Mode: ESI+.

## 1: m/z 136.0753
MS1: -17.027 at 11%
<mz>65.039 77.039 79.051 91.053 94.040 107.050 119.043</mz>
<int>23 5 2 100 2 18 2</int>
<label>"C5H5+ (loss of C3H5NO)" "C6H5+ (loss of C2H5NO)" "" "C7H7+ (loss of CH3NO)" "" "C7H7O+ (loss of CH3N)" ""</label>
Assignment: Composition C8H10NO+; not identified further. Eluted at 224 s.

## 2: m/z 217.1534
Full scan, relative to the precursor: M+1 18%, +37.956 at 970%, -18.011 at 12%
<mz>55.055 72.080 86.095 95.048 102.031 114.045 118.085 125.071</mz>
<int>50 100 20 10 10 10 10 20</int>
<label>"C4H7+ (loss of C6H14N2O3)" "C4H10N+ (loss of C6H11NO3)" "" "C6H7O+ (loss of C4H14N2O2)" "" "" "C5H12NO2+ (loss of C5H9NO)" ""</label>
Assignment: Likely formula C10H20N2O3 ([M+H]+, ion C10H21N2O3+). Class: Carboxylic acids and derivatives. Eluted at 225 s.
Chance of each structure for C10H20N2O3 [M+H]+: 20% Valylvaline, CC(C)C(N)C(=O)NC(C(=O)O)C(C)C; 80% none of these

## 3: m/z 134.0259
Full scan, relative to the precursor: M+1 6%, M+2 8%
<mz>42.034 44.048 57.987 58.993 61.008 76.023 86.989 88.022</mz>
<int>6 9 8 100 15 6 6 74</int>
<label>"C2H4N+ (loss of C2H4O2S)" "" "" "" "" "C2H6NS+ (loss of C2H2O2)" "C3H3OS+ (loss of CH5NO)" "C3H6NS+ (loss of CH2O2)"</label>
Assignment: Neutral formula C4H7NO2S ([M+H]+); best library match Thiazolidine-4-carboxylic acid, SMILES O=C(O)C1CSCN1. Belongs to Organic acids and derivatives / Carboxylic acids and derivatives. Eluted at 229 s.

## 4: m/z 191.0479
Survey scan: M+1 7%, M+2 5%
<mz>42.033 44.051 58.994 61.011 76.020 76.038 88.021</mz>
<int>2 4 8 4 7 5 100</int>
<label>"" "" "C2H3S+ (loss of C4H8N2O3)" "C2H5S+ (loss of C4H6N2O3)" "C2H6NS+ (loss of C4H5NO3)" "C2H6NO2+ (loss of C4H5NOS)" "C3H6NS+ (loss of C3H5NO3)"</label>
Assignment: Composition C6H11N2O3S+; not identified further. Class: Carboxylic acids and derivatives. Eluted at 229 s.

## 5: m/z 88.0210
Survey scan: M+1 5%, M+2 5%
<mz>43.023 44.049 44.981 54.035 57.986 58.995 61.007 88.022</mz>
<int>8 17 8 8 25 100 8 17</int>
<label>"" "C2H6N+ (loss of CS)" "" "C3H4N+ (loss of H2S)" "" "C2H3S+ (loss of CH3N)" "" "C3H6NS+ (precursor)"</label>
Assignment: Composition C3H6NS+; not identified further. Eluted at 230 s.

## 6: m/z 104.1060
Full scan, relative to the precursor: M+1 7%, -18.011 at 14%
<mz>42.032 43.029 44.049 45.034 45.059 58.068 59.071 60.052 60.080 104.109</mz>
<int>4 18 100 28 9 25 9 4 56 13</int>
<label>"C2H4N+ (loss of C3H10O)" "" "C2H6N+ (loss of C3H8O)" "C2H5O+ (loss of C3H9N)" "" "" "" "" "C3H10N+ protonated trimethylamine" ""</label>
Assignment: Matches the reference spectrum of Choline. Formula C5H14NO, ion [M]+, structure C[N+](C)(C)CCO. Belongs to Organonitrogen compounds. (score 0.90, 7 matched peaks). Eluted at 230 s.

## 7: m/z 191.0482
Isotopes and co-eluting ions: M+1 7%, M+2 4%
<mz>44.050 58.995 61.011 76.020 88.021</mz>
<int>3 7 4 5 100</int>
<label>"" "C2H3S+ (loss of C4H8N2O3)" "" "C2H6NS+ (loss of C4H5NO3)" "C3H6NS+ (loss of C3H5NO3)"</label>
Assignment: Composition C6H11N2O3S+; not identified further. Class: Carboxylic acids and derivatives. Eluted at 230 s.

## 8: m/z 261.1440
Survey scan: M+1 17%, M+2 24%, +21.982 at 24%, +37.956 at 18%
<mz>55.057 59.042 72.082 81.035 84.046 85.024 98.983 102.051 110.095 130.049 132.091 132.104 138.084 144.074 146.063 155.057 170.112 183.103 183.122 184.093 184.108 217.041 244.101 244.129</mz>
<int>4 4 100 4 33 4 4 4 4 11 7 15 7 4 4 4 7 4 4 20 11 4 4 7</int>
<label>"" "" "C4H10N+ (loss of C7H11NO5)" "" "C4H6NO+ (loss of C7H15NO4)" "" "" "" "" "C5H8NO3+ (loss of C6H13NO2)" "" "" "" "" "" "" "" "" "" "" "" "" "" ""</label>
Assignment: Likely formula C11H20N2O5 ([M+H]+, ion C11H21N2O5+). Class: Carboxylic acids and derivatives. Eluted at 240 s.
Chance of each structure for C11H20N2O5 [M+H]+: 14% COC(=O)C(NC(=O)CCC(N)C(=O)O)C(C)C (in silico); 86% none of these

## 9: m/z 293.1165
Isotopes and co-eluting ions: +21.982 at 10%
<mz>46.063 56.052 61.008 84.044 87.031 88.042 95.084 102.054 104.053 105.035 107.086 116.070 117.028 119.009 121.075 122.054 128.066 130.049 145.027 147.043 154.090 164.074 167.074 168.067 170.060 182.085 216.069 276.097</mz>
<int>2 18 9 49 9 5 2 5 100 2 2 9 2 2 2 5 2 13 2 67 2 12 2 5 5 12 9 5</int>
<label>"" "" "" "C4H6NO+" "" "" "" "C4H8NO2+ (loss of C7H13NO3S)" "C4H10NS+ (loss of C7H11NO5)" "" "" "C5H10NO2+ (loss of C6H11NO3S)" "" "" "" "" "" "C5H8NO3+ (loss of C6H13NO2S)" "C9H5O2+ (loss of C2H16N2O3S)" "C9H7O2+ (loss of C2H14N2O3S)" "" "C6H14NO2S+ (loss of C5H7NO3)" "" "" "" "C6H16NO3S+ (loss of C5H5NO2)" "C9H14NO3S+ (loss of C2H7NO2)" ""</label>
Assignment: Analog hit: gamma-Glutamylmethionine | CSCCC(N=C(O)CCC(N)C(=O)O)C(=O)O | [M+H]+ | delta +14.0157 | +CH2. Formula C11H20N2O5S, [M+H]+. Likely change: one more CH2 (methylated form or homolog). Treat the relationship as a lead only. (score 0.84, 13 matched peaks). Eluted at 240 s.

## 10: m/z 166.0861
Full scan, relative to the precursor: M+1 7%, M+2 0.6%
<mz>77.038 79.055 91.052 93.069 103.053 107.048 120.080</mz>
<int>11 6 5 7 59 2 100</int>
<label>"C6H5+ phenyl" "C6H7+ (loss of C3H5NO2)" "" "C7H9+ (loss of C2H3NO2)" "C8H7+ (loss of CH5NO2)" "C7H7O+ (loss of C2H5NO)" "C8H10N+ phenylalanine immonium"</label>
Assignment: Phenylalanine, C9H11NO2, [M+H]+, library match (level 2). SMILES c1ccccc1CC(N)C(=O)O. Compound class: Organic acids and derivatives > Carboxylic acids and derivatives. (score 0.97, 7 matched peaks). Eluted at 246 s.

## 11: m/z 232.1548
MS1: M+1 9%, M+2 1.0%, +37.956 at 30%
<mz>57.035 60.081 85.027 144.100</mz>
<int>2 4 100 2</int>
<label>"" "" "C4H5O2+ (loss of C7H17NO2)" ""</label>
Assignment: Composition C11H22NO4+; not identified further. Class: Fatty Acyls. Eluted at 247 s.

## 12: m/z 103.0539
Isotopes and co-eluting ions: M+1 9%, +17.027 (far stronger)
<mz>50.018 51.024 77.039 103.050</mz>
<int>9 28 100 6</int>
<label>"" "" "C6H5+ (loss of C2H2)" ""</label>
Assignment: Composition C8H7+; not identified further. Possibly formed in the source. Eluted at 247 s.

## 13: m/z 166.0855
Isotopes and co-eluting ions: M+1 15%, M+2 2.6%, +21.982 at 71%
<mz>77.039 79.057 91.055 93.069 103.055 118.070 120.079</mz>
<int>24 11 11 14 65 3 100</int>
<label>"C6H5+ phenyl" "" "C7H7+ benzyl/tropylium" "C7H9+ (loss of C2H3NO2)" "C8H7+ (loss of CH5NO2)" "" ""</label>
Assignment: [M+H]+ of Phenylalanine (C9H11NO2); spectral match. NC(Cc1ccccc1)C(=O)O. Compound class: Organic acids and derivatives / Carboxylic acids and derivatives. Eluted at 263 s.

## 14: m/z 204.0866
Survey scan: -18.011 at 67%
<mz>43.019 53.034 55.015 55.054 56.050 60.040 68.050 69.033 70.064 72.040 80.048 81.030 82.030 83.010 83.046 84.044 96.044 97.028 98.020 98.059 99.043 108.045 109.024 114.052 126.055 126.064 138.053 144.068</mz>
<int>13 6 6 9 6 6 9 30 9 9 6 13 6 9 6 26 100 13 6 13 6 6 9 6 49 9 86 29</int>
<label>"" "" "" "C4H7+ (loss of C4H7NO5)" "C3H6N+ (loss of C5H8O5)" "" "C4H6N+ (loss of C4H8O5)" "C4H5O+ (loss of C4H9NO4)" "C4H8N+ (loss of C4H6O5)" "" "" "" "" "" "" "C4H6NO+ (loss of C4H8O4)" "C5H6NO+ (loss of C3H8O4)" "C5H5O2+ (loss of C3H9NO3)" "" "C5H8NO+ (loss of C3H6O4)" "C5H7O2+ (loss of C3H7NO3)" "" "" "" "C6H8NO2+ (loss of C2H6O3)" "" "" ""</label>
Assignment: C8H15NO6, seen as [M+H-H2O]+. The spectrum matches N-acetylglucosamine, CC(O)=NC1C(O)OC(CO)C(O)C1O (MSI level 2). The isomer N-Acetyl-D-Mannosamine (CC(O)=NC(C=O)C(O)C(O)C(O)CO) fits about as well. Compound class: Organooxygen compounds. Eluted at 265 s.

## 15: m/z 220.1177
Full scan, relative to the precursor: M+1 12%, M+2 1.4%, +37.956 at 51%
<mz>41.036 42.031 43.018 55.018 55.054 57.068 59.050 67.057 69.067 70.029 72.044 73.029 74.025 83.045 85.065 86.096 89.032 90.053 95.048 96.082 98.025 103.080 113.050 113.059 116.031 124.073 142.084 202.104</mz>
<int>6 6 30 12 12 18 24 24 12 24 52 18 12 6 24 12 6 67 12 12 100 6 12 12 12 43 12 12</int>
<label>"" "" "C2H3O+ (loss of C7H15NO4)" "C3H3O+ (loss of C6H15NO4)" "C4H7+ (loss of C5H11NO5)" "C4H9+ (loss of C5H9NO5)" "C3H7O+ (loss of C6H11NO4)" "" "" "C3H4NO+ (loss of C6H14O4)" "C3H6NO+ (loss of C6H12O4)" "C3H5O2+ (loss of C6H13NO3)" "" "" "C5H9O+ (loss of C4H9NO4)" "C5H12N+ (loss of C4H6O5)" "" "C3H8NO2+ (loss of C6H10O3)" "C6H7O+ (loss of C3H11NO4)" "" "C4H4NO2+ (loss of C5H14O3)" "" "" "C6H9O2+ (loss of C3H9NO3)" "" "" "" ""</label>
Assignment: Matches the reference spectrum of pantothenic acid. Formula C9H17NO5, ion [M+H]+, structure C(CNC(=O)C(O)C(C)(C)CO)C(=O)O. Belongs to Organic oxygen compounds / Organooxygen compounds. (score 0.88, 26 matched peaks). Eluted at 265 s.

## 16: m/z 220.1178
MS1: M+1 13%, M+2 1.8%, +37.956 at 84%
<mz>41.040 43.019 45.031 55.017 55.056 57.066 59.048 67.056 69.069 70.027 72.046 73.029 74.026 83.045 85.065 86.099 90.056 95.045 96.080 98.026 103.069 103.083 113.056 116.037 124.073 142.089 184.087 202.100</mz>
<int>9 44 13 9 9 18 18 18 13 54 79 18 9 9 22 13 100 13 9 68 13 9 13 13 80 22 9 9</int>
<label>"C3H5+ (loss of C6H13NO5)" "" "" "C3H3O+ (loss of C6H15NO4)" "" "" "C3H7O+ (loss of C6H11NO4)" "" "C5H9+ (loss of C4H9NO5)" "" "" "C3H5O2+ (loss of C6H13NO3)" "" "" "C5H9O+ (loss of C4H9NO4)" "" "C3H8NO2+ (loss of C6H10O3)" "" "C6H10N+ (loss of C3H8O5)" "" "" "" "" "" "" "" "" ""</label>
Assignment: [M+H]+, C9H17NO5, CC(C)(CO)C(O)C(=O)NCCC(=O)O, pantothenic acid [level 2]. Compound class: Organic oxygen compounds > Organooxygen compounds. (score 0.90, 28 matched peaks). Eluted at 266 s.

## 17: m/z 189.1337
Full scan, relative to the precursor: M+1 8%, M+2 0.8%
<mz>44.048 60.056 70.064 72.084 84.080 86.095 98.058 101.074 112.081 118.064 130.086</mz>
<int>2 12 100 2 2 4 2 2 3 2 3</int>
<label>"" "" "C4H8N+ (loss of C3H9N3O2)" "" "" "" "" "" "" "" ""</label>
Assignment: Likely formula C7H16N4O2 ([M+H]+, ion C7H17N4O2+). Class: Carboxylic acids and derivatives. Eluted at 268 s.
Chance of each structure for C7H16N4O2 [M+H]+: 14% Arginine methyl ester, COC(=O)C(N)CCCN=C(N)N; 86% none of these

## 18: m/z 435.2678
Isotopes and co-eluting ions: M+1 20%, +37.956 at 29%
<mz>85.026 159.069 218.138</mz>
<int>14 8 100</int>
<label>"" "" "C10H20NO4+"</label>
Assignment: Composition C20H39N2O8+; not identified further. Class: Fatty Acyls. Eluted at 269 s.

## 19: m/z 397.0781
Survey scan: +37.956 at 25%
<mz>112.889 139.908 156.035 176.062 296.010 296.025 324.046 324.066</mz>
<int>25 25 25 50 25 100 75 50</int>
<label>"" "" "" "" "" "" "" "C16H8F2N5O+ (loss of CFN3)"</label>
Assignment: The ion is best explained as C17H8F3N8O+. Eluted at 270 s.

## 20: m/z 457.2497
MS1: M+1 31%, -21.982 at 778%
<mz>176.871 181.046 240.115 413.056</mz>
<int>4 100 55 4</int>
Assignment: Composition C20H38N2NaO8+; not identified further. This ion alone may not settle the call. Eluted at 270 s.

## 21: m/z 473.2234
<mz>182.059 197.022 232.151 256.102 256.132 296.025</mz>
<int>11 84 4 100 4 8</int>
<label>"" "" "" "C8H18NO8+" "" ""</label>
Assignment: Composition C20H38KN2O8+; not identified further. This ion alone may not settle the call. Eluted at 270 s.

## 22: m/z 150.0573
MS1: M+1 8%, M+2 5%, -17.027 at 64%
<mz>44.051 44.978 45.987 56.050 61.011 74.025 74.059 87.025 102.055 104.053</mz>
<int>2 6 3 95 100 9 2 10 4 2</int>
<label>"" "CHS+ (loss of C4H11NO2)" "" "C3H6N+ (loss of C2H6O2S)" "C2H5S+ (loss of C3H7NO2)" "" "" "C4H7S+ (loss of CH5NO2)" "C4H8NO2+ (loss of CH4S)" "C4H10NS+ (loss of CH2O2)"</label>
Assignment: C5H11NO2S, seen as [M+H]+. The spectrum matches Methionine, CSCCC(N)C(=O)O (MSI level 2). (Organic acids and derivatives > Carboxylic acids and derivatives). Eluted at 272 s.

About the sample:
Sample origin: Homo sapiens
Mass spectrometer: ABI Sciex 6600 TripleTOF
Material: Cultured cells
Genotype: wild type
Strain: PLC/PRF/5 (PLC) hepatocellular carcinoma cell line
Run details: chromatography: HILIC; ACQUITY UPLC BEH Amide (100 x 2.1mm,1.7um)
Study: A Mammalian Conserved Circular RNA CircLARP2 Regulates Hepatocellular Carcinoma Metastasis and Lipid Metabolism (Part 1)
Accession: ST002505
